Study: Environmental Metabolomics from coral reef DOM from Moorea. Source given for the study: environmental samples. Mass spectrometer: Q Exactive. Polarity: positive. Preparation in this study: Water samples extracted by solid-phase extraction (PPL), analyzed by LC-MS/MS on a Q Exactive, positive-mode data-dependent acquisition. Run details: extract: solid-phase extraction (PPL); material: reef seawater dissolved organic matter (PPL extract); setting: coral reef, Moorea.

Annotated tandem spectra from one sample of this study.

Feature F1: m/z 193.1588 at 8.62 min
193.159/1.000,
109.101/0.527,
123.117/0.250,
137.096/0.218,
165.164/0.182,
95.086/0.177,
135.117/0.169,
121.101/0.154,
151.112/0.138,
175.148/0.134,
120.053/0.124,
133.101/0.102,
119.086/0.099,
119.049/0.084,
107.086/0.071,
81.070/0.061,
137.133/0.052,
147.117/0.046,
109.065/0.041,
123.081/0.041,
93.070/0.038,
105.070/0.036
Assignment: The ion is C13H21O+. Estimated probability 1.00.
Fragment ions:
- m/z 81.070 C6H9+
- m/z 93.070 C7H9+
- m/z 95.086 C7H11+
- m/z 105.070 C8H9+
- m/z 107.086 C8H11+
- m/z 109.065 C7H9O+
- m/z 109.101 C8H13+
- m/z 119.086 C9H11+
- m/z 121.101 C9H13+
- m/z 123.081 C8H11O+
- m/z 123.117 C9H15+
- m/z 133.101 C10H13+
- m/z 135.117 C10H15+
- m/z 137.096 C9H13O+
- m/z 137.133 C10H17+
- m/z 147.117 C11H15+
- m/z 151.112 C10H15O+
- m/z 165.164 C12H21+
- m/z 175.148 C13H19+
- m/z 193.159 C13H21O+ precursor

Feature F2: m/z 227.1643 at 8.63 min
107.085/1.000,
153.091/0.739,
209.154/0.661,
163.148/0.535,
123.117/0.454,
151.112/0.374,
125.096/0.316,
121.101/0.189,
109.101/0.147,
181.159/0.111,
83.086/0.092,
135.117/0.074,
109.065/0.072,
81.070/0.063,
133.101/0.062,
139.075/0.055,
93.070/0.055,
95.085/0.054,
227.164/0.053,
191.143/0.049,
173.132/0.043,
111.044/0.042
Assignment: C13H23O3+; most likely C13H22O3 as [M+H]+. No structure assigned. Estimated probability 0.86.
Fragment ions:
- m/z 81.070 C6H9+
- m/z 83.086 C6H11+
- m/z 93.070 C7H9+
- m/z 95.085 C7H11+
- m/z 107.085 C8H11+
- m/z 109.065 C7H9O+
- m/z 109.101 C8H13+
- m/z 111.044 C6H7O2+
- m/z 121.101 C9H13+
- m/z 123.117 C9H15+
- m/z 125.096 C8H13O+
- m/z 133.101 C10H13+
- m/z 135.117 C10H15+
- m/z 139.075 C8H11O2+
- m/z 151.112 C10H15O+
- m/z 153.091 C9H13O2+
- m/z 163.148 C12H19+
- m/z 173.132 C13H17+
- m/z 181.159 C12H21O+
- m/z 191.143 C13H19O+
- m/z 209.154 C13H21O2+
- m/z 227.164 C13H23O3+ precursor

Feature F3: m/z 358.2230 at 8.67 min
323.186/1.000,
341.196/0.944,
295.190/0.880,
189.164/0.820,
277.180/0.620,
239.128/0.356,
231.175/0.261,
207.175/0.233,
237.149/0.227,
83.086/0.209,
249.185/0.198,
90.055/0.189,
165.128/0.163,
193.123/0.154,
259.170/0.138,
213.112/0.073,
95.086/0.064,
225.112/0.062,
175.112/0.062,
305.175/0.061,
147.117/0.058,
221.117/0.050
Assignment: The ion is C18H32NO6+. Estimated probability 1.00.
Fragment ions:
- m/z 83.086 C6H11+
- m/z 95.086 C7H11+
- m/z 147.117 C11H15+
- m/z 165.128 C11H17O+
- m/z 175.112 C12H15O+
- m/z 189.164 C14H21+
- m/z 193.123 C12H17O2+
- m/z 207.175 C14H23O+
- m/z 213.112 C11H17O4+
- m/z 225.112 C12H17O4+
- m/z 231.175 C16H23O+
- m/z 237.149 C14H21O3+
- m/z 239.128 C13H19O4+
- m/z 249.185 C16H25O2+
- m/z 259.170 C17H23O2+
- m/z 277.180 C17H25O3+
- m/z 295.190 C17H27O4+
- m/z 305.175 C18H25O4+
- m/z 323.186 C18H27O5+
- m/z 341.196 C18H29O6+

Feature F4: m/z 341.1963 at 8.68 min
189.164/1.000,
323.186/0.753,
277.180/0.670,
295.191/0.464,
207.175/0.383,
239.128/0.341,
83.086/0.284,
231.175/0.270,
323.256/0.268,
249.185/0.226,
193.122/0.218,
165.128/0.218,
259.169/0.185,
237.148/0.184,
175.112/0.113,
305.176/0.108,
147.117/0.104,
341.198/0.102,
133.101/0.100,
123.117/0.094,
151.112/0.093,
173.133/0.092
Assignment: The ion is C18H29O6+. Estimated probability 0.97.
Fragment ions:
- m/z 83.086 C6H11+
- m/z 123.117 C9H15+
- m/z 133.101 C10H13+
- m/z 147.117 C11H15+
- m/z 151.112 C10H15O+
- m/z 165.128 C11H17O+
- m/z 173.133 C13H17+
- m/z 175.112 C12H15O+
- m/z 189.164 C14H21+
- m/z 193.122 C12H17O2+
- m/z 207.175 C14H23O+
- m/z 231.175 C16H23O+
- m/z 237.148 C14H21O3+
- m/z 239.128 C13H19O4+
- m/z 249.185 C16H25O2+
- m/z 259.169 C17H23O2+
- m/z 277.180 C17H25O3+
- m/z 295.191 C17H27O4+
- m/z 305.176 C18H25O4+
- m/z 323.186 C18H27O5+
- m/z 341.198 C18H29O6+ precursor

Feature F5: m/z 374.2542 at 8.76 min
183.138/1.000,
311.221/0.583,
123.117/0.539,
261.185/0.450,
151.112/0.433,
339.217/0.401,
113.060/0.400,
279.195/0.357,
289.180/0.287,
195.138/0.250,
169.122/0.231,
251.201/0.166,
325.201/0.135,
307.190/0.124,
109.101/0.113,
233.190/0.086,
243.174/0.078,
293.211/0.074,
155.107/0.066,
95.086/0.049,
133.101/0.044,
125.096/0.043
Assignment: The ion is C19H36NO6+. Estimated probability 1.00.
Fragment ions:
- m/z 95.086 C7H11+
- m/z 109.101 C8H13+
- m/z 113.060 C6H9O2+
- m/z 123.117 C9H15+
- m/z 125.096 C8H13O+
- m/z 133.101 C10H13+
- m/z 151.112 C10H15O+
- m/z 155.107 C9H15O2+
- m/z 169.122 C10H17O2+
- m/z 183.138 C11H19O2+
- m/z 195.138 C12H19O2+
- m/z 233.190 C16H25O+
- m/z 243.174 C17H23O+
- m/z 251.201 C16H27O2+
- m/z 261.185 C17H25O2+
- m/z 279.195 C17H27O3+
- m/z 289.180 C18H25O3+
- m/z 293.211 C18H29O3+
- m/z 307.190 C18H27O4+
- m/z 311.221 C18H31O4+
- m/z 325.201 C18H29O5+
- m/z 339.217 C19H31O5+

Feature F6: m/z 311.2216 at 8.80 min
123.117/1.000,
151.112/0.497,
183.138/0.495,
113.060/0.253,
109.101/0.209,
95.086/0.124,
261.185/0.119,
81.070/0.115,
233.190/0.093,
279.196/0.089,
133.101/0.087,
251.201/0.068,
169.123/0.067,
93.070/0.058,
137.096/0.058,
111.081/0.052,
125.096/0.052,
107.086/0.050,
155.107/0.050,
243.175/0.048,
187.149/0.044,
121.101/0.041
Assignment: Best ion formula, uncertain: C18H31O4+. Estimated probability 0.64.
Fragment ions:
- m/z 81.070 C6H9+
- m/z 93.070 C7H9+
- m/z 95.086 C7H11+
- m/z 107.086 C8H11+
- m/z 109.101 C8H13+
- m/z 111.081 C7H11O+
- m/z 113.060 C6H9O2+
- m/z 121.101 C9H13+
- m/z 123.117 C9H15+
- m/z 125.096 C8H13O+
- m/z 133.101 C10H13+
- m/z 137.096 C9H13O+
- m/z 151.112 C10H15O+
- m/z 155.107 C9H15O2+
- m/z 169.123 C10H17O2+
- m/z 183.138 C11H19O2+
- m/z 233.190 C16H25O+
- m/z 243.175 C17H23O+
- m/z 251.201 C16H27O2+
- m/z 261.185 C17H25O2+
- m/z 279.196 C17H27O3+

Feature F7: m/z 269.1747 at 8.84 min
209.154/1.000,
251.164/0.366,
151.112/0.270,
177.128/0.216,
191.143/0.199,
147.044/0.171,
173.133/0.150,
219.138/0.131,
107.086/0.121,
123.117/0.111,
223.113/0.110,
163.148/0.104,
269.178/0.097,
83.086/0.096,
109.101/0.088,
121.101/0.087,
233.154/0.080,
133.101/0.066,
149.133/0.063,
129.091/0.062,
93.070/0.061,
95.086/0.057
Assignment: The ion is C15H25O4+. Estimated probability 1.00.
Fragment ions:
- m/z 83.086 C6H11+
- m/z 93.070 C7H9+
- m/z 95.086 C7H11+
- m/z 107.086 C8H11+
- m/z 109.101 C8H13+
- m/z 121.101 C9H13+
- m/z 123.117 C9H15+
- m/z 129.091 C7H13O2+
- m/z 133.101 C10H13+
- m/z 147.044 C9H7O2+
- m/z 149.133 C11H17+
- m/z 151.112 C10H15O+
- m/z 163.148 C12H19+
- m/z 173.133 C13H17+
- m/z 177.128 C12H17O+
- m/z 191.143 C13H19O+
- m/z 209.154 C13H21O2+
- m/z 219.138 C14H19O2+
- m/z 233.154 C15H21O2+
- m/z 251.164 C15H23O3+
- m/z 269.178 C15H25O4+ precursor

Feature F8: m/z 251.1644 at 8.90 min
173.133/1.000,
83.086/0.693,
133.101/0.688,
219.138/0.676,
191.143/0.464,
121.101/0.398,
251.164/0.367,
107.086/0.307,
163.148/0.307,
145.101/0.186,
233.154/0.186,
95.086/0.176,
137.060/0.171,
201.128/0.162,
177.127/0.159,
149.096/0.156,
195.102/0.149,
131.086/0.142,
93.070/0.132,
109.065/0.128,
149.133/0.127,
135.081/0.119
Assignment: The ion is C15H23O3+. Estimated probability 1.00.
Fragment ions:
- m/z 83.086 C6H11+
- m/z 93.070 C7H9+
- m/z 95.086 C7H11+
- m/z 107.086 C8H11+
- m/z 109.065 C7H9O+
- m/z 121.101 C9H13+
- m/z 131.086 C10H11+
- m/z 133.101 C10H13+
- m/z 135.081 C9H11O+
- m/z 137.060 C8H9O2+
- m/z 145.101 C11H13+
- m/z 149.096 C10H13O+
- m/z 149.133 C11H17+
- m/z 163.148 C12H19+
- m/z 173.133 C13H17+
- m/z 177.127 C12H17O+
- m/z 191.143 C13H19O+
- m/z 195.102 C11H15O3+
- m/z 201.128 C14H17O+
- m/z 219.138 C14H19O2+
- m/z 233.154 C15H21O2+
- m/z 251.164 C15H23O3+ precursor

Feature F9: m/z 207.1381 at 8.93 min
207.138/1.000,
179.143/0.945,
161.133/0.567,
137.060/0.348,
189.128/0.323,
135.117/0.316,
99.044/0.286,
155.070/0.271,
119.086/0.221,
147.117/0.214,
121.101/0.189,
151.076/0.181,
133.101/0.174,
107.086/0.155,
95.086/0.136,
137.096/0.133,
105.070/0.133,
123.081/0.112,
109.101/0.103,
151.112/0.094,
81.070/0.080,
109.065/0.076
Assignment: The ion is C13H19O2+. Estimated probability 1.00.
Fragment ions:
- m/z 81.070 C6H9+
- m/z 95.086 C7H11+
- m/z 99.044 C5H7O2+
- m/z 105.070 C8H9+
- m/z 107.086 C8H11+
- m/z 109.065 C7H9O+
- m/z 109.101 C8H13+
- m/z 119.086 C9H11+
- m/z 121.101 C9H13+
- m/z 123.081 C8H11O+
- m/z 133.101 C10H13+
- m/z 135.117 C10H15+
- m/z 137.060 C8H9O2+
- m/z 137.096 C9H13O+
- m/z 147.117 C11H15+
- m/z 151.076 C9H11O2+
- m/z 151.112 C10H15O+
- m/z 161.133 C12H17+
- m/z 179.143 C12H19O+
- m/z 189.128 C13H17O+
- m/z 207.138 C13H19O2+ precursor

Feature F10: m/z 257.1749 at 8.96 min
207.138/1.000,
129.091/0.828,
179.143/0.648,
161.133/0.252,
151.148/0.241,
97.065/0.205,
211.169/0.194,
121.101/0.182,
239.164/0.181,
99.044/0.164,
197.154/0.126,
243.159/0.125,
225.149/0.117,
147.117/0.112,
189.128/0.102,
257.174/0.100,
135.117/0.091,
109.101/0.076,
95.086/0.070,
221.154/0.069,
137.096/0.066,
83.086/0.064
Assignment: The ion is C14H25O4+. Estimated probability 1.00.
Fragment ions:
- m/z 83.086 C6H11+
- m/z 95.086 C7H11+
- m/z 97.065 C6H9O+
- m/z 99.044 C5H7O2+
- m/z 109.101 C8H13+
- m/z 121.101 C9H13+
- m/z 129.091 C7H13O2+
- m/z 135.117 C10H15+
- m/z 137.096 C9H13O+
- m/z 147.117 C11H15+
- m/z 151.148 C11H19+
- m/z 161.133 C12H17+
- m/z 179.143 C12H19O+
- m/z 189.128 C13H17O+
- m/z 197.154 C12H21O2+
- m/z 207.138 C13H19O2+
- m/z 211.169 C13H23O2+
- m/z 221.154 C14H21O2+
- m/z 225.149 C13H21O3+
- m/z 239.164 C14H23O3+
- m/z 243.159 C13H23O4+
- m/z 257.174 C14H25O4+ precursor

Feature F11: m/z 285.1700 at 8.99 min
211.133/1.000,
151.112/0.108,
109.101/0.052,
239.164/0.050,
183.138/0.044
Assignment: The ion is C15H25O5+. Estimated probability 0.99.
Fragment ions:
- m/z 109.101 C8H13+
- m/z 151.112 C10H15O+
- m/z 183.138 C11H19O2+
- m/z 211.133 C12H19O3+
- m/z 239.164 C14H23O3+

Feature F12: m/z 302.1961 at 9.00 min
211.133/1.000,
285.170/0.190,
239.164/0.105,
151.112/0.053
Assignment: C15H28NO5+; most likely C15H24O5 as [M+NH4]+. No structure assigned. Estimated probability 0.95.
Fragment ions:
- m/z 151.112 C10H15O+
- m/z 211.133 C12H19O3+
- m/z 239.164 C14H23O3+
- m/z 285.170 C15H25O5+

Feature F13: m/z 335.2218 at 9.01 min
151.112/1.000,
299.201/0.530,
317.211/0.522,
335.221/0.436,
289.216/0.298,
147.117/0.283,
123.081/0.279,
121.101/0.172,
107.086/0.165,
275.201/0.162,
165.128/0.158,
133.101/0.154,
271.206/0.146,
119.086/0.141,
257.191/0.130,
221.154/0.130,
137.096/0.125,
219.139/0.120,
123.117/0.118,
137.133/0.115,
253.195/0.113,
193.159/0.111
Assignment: The ion is C20H31O4+. Estimated probability 1.00.
Fragment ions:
- m/z 107.086 C8H11+
- m/z 119.086 C9H11+
- m/z 121.101 C9H13+
- m/z 123.081 C8H11O+
- m/z 123.117 C9H15+
- m/z 133.101 C10H13+
- m/z 137.096 C9H13O+
- m/z 137.133 C10H17+
- m/z 147.117 C11H15+
- m/z 151.112 C10H15O+
- m/z 165.128 C11H17O+
- m/z 193.159 C13H21O+
- m/z 219.139 C14H19O2+
- m/z 221.154 C14H21O2+
- m/z 253.195 C19H25+
- m/z 257.191 C18H25O+
- m/z 271.206 C19H27O+
- m/z 275.201 C18H27O2+
- m/z 289.216 C19H29O2+
- m/z 299.201 C20H27O2+
- m/z 317.211 C20H29O3+
- m/z 335.221 C20H31O4+ precursor

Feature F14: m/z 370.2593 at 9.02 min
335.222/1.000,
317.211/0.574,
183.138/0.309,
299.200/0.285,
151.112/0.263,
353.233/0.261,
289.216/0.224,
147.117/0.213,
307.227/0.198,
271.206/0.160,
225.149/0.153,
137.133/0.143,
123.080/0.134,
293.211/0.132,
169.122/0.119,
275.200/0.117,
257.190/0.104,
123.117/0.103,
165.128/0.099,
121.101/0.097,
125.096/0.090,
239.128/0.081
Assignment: C20H36NO5+; most likely C20H32O5 as [M+NH4]+. No structure assigned. Estimated probability 0.99.
Fragment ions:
- m/z 121.101 C9H13+
- m/z 123.080 C8H11O+
- m/z 123.117 C9H15+
- m/z 125.096 C8H13O+
- m/z 137.133 C10H17+
- m/z 147.117 C11H15+
- m/z 151.112 C10H15O+
- m/z 165.128 C11H17O+
- m/z 169.122 C10H17O2+
- m/z 183.138 C11H19O2+
- m/z 225.149 C13H21O3+
- m/z 239.128 C13H19O4+
- m/z 257.190 C18H25O+
- m/z 271.206 C19H27O+
- m/z 275.200 C18H27O2+
- m/z 289.216 C19H29O2+
- m/z 293.211 C18H29O3+
- m/z 299.200 C20H27O2+
- m/z 307.227 C19H31O3+
- m/z 317.211 C20H29O3+
- m/z 335.222 C20H31O4+
- m/z 353.233 C20H33O5+

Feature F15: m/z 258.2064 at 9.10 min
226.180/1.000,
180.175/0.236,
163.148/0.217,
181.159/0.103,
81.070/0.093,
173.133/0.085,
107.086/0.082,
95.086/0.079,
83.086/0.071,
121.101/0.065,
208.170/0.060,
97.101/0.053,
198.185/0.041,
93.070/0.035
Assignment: The ion is C14H28NO3+. Class: Fatty Acyls. Estimated probability 1.00.
Fragment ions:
- m/z 81.070 C6H9+
- m/z 83.086 C6H11+
- m/z 95.086 C7H11+
- m/z 97.101 C7H13+
- m/z 107.086 C8H11+
- m/z 121.101 C9H13+
- m/z 163.148 C12H19+
- m/z 173.133 C13H17+
- m/z 180.175 C12H22N+
- m/z 181.159 C12H21O+
- m/z 198.185 C12H24NO+
- m/z 208.170 C13H22NO+
- m/z 226.180 C13H24NO2+

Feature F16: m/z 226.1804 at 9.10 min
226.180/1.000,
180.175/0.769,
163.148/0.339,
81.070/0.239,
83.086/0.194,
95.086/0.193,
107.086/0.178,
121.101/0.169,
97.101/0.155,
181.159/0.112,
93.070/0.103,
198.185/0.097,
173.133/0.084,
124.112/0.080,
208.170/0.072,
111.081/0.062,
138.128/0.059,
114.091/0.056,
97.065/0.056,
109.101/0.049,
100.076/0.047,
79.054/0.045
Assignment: Level 3: related to the [M+H-H2O]+ ion of Brassylic acid, O=C(O)CCCCCCCCCCCC(=O)O, with +HN -O (-0.9840 Da). Ion formula C13H24NO2+. Reads as O replaced by NH (such as acid to amide). The formula is firmer than the structure. Possibly an in-source product of F15.
Fragment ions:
- m/z 79.054 C6H7+
- m/z 81.070 C6H9+
- m/z 83.086 C6H11+
- m/z 93.070 C7H9+
- m/z 95.086 C7H11+
- m/z 97.065 C6H9O+
- m/z 97.101 C7H13+
- m/z 100.076 C5H10NO+
- m/z 107.086 C8H11+
- m/z 109.101 C8H13+
- m/z 111.081 C7H11O+
- m/z 114.091 C6H12NO+
- m/z 121.101 C9H13+
- m/z 124.112 C8H14N+
- m/z 138.128 C9H16N+
- m/z 163.148 C12H19+
- m/z 173.133 C13H17+
- m/z 180.175 C12H22N+
- m/z 181.159 C12H21O+
- m/z 208.170 C13H22NO+
- m/z 226.180 C13H24NO2+ precursor

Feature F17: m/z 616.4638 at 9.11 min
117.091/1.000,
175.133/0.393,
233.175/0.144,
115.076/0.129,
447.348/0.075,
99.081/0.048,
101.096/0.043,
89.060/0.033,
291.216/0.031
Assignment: [M+NH4]+ of C30H62O11: PPG (10), CC(O)COC(C)COC(C)COC(C)COC(C)COC(C)COC(C)COC(C)COC(C)COC(C)CO, or an isomer much like it. Class: Organooxygen compounds. Estimated probability 0.95.
Fragment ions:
- m/z 99.081 C6H11O+
- m/z 101.096 C6H13O+
- m/z 115.076 C6H11O2+
- m/z 117.091 C6H13O2+
- m/z 175.133 C9H19O3+
- m/z 233.175 C12H25O4+
Candidates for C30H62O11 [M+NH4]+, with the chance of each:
- 0.48 PPG (10), CC(O)COC(C)COC(C)COC(C)COC(C)COC(C)COC(C)COC(C)COC(C)COC(C)CO
- 0.10 CC(O)COC(C)COC(C)COC(C)COC(C)COCC(C)OCC(C)OCC(C)OCC(C)OCC(C)O
- 0.42 none of these

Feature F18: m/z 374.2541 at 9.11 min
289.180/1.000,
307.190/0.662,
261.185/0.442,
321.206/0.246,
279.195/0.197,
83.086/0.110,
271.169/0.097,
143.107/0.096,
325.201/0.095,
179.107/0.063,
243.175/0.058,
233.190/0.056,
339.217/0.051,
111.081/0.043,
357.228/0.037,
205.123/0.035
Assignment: The ion is C19H36NO6+. Estimated probability 1.00.
Fragment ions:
- m/z 83.086 C6H11+
- m/z 111.081 C7H11O+
- m/z 143.107 C8H15O2+
- m/z 179.107 C11H15O2+
- m/z 233.190 C16H25O+
- m/z 243.175 C17H23O+
- m/z 261.185 C17H25O2+
- m/z 271.169 C18H23O2+
- m/z 279.195 C17H27O3+
- m/z 289.180 C18H25O3+
- m/z 307.190 C18H27O4+
- m/z 321.206 C19H29O4+
- m/z 325.201 C18H29O5+
- m/z 339.217 C19H31O5+

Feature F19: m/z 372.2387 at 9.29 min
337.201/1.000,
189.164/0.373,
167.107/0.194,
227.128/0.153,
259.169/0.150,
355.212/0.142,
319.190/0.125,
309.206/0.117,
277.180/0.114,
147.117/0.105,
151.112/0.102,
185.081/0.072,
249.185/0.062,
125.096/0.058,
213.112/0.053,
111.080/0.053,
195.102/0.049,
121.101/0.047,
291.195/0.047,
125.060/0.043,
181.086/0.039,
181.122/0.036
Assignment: C19H34NO6+; most likely C19H30O6 as [M+NH4]+. No structure assigned. Estimated probability 0.99.
Fragment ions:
- m/z 111.080 C7H11O+
- m/z 121.101 C9H13+
- m/z 125.060 C7H9O2+
- m/z 125.096 C8H13O+
- m/z 147.117 C11H15+
- m/z 151.112 C10H15O+
- m/z 167.107 C10H15O2+
- m/z 185.081 C9H13O4+
- m/z 189.164 C14H21+
- m/z 195.102 C11H15O3+
- m/z 213.112 C11H17O4+
- m/z 227.128 C12H19O4+
- m/z 249.185 C16H25O2+
- m/z 259.169 C17H23O2+
- m/z 277.180 C17H25O3+
- m/z 291.195 C18H27O3+
- m/z 309.206 C18H29O4+
- m/z 319.190 C19H27O4+
- m/z 337.201 C19H29O5+
- m/z 355.212 C19H31O6+

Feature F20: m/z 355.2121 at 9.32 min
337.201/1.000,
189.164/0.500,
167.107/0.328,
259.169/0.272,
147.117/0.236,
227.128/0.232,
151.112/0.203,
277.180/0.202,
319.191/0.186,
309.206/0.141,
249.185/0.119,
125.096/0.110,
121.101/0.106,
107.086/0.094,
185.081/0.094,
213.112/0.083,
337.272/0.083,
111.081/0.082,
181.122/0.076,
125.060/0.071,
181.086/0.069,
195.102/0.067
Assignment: The ion is C19H31O6+. Estimated probability 0.92.
Fragment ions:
- m/z 107.086 C8H11+
- m/z 111.081 C7H11O+
- m/z 121.101 C9H13+
- m/z 125.060 C7H9O2+
- m/z 125.096 C8H13O+
- m/z 147.117 C11H15+
- m/z 151.112 C10H15O+
- m/z 167.107 C10H15O2+
- m/z 181.086 C10H13O3+
- m/z 181.122 C11H17O2+
- m/z 185.081 C9H13O4+
- m/z 189.164 C14H21+
- m/z 195.102 C11H15O3+
- m/z 213.112 C11H17O4+
- m/z 227.128 C12H19O4+
- m/z 249.185 C16H25O2+
- m/z 259.169 C17H23O2+
- m/z 277.180 C17H25O3+
- m/z 309.206 C18H29O4+
- m/z 319.191 C19H27O4+
- m/z 337.201 C19H29O5+
